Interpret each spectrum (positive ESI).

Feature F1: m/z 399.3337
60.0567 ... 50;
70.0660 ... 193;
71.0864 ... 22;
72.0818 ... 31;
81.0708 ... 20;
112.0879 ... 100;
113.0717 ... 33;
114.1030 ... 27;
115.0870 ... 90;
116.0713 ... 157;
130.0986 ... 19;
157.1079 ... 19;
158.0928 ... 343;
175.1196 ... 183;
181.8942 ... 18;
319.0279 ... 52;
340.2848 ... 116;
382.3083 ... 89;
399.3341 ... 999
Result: Likely formula C21H42N4O3 ([M+H]+, ion C21H43N4O3+). RT 9.5 min.
Fragment ions: 399.3341: precursor | 382.3083: C21H40N3O3+ (loss of NH3) | 175.1196: C6H15N4O2+ | 158.0928: C6H12N3O2+ | 130.0986: C5H12N3O+ | 116.0713: C5H10NO2+ | 115.0870: C5H11N2O+ | 114.1030: C5H12N3+ | 113.0717: C5H9N2O+ | 112.0879: C5H10N3+ | 81.0708: C6H9+ | 72.0818: C4H10N+ | 71.0864: C5H11+ | 70.0660: C4H8N+

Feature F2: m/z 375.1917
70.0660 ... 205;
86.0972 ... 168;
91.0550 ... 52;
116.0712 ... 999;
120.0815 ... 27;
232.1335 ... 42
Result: Likely formula C20H26N2O5 ([M+H]+, ion C20H27N2O5+). Class: Carboxylic acids and derivatives. RT 9.1 min.
Fragment ions: 232.1335: C14H18NO2+ | 116.0712: C5H10NO2+ | 91.0550: C7H7+ | 86.0972: C5H12N+ | 70.0660: C4H8N+
Chance of each structure for C20H26N2O5 [M+H]+: CC(C)CC(=O)C(=O)NC(Cc1ccccc1)C(=O)N1CCCC1C(=O)O (in silico) (11%) | CCC(C)C(=O)C(=O)NC(Cc1ccccc1)C(=O)N1CCCC1C(=O)O (in silico) (8%) | none of these (81%)

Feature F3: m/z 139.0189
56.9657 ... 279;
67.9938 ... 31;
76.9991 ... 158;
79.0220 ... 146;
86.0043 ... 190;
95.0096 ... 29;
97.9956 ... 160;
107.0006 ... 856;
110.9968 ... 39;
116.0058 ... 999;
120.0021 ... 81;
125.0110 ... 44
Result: Unknown. RT 9.2 min.

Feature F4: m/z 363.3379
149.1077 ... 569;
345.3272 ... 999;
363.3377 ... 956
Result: Likely formula C23H42N2O ([M+H]+, ion C23H43N2O+). RT 10.6 min.
Fragment ions: 363.3377: precursor | 345.3272: C23H41N2+ (loss of H2O) | 149.1077: C9H13N2+

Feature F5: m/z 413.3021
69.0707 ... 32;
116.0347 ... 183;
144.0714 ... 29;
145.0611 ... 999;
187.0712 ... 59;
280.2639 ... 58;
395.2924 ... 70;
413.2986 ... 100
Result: The ion is C22H41N2O5+. Another ion of the same compound would help confirm this. RT 11.1 min.
Fragment ions: 413.2986: precursor | 395.2924: C22H39N2O4+ (loss of H2O) | 280.2639: C18H34NO+ | 187.0712: C7H11N2O4+ | 145.0611: C5H9N2O3+ | 116.0347: C4H6NO3+

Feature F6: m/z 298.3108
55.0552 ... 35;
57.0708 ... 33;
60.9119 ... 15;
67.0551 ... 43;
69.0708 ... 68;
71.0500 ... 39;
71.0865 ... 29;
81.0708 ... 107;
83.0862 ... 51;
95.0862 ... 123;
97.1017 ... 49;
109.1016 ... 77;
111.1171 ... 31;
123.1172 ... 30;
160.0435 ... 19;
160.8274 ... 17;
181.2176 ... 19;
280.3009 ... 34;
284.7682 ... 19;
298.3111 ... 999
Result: The ion is C19H40NO+. RT 10.7 min.
Fragment ions: 298.3111: precursor | 280.3009: C19H38N+ (loss of H2O) | 123.1172: C9H15+ | 111.1171: C8H15+ | 109.1016: C8H13+ | 97.1017: C7H13+ | 95.0862: C7H11+ | 83.0862: C6H11+ | 81.0708: C6H9+ | 71.0865: C5H11+ | 71.0500: C4H7O+ | 69.0708: C5H9+ | 67.0551: C5H7+ | 57.0708: C4H9+ | 55.0552: C4H7+

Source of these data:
Species: Bacteroides vulgatus
Mass spectrometer: Q Exactive
This injection: strain: ATCC 8482; method: C18 reverse phase, positive ESI, Q Exactive; treatment: chemical mixture added; extract: methanol-water 1:1; time: 6 h
Study: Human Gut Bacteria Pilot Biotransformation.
Keywords: biotransformation, hamburger
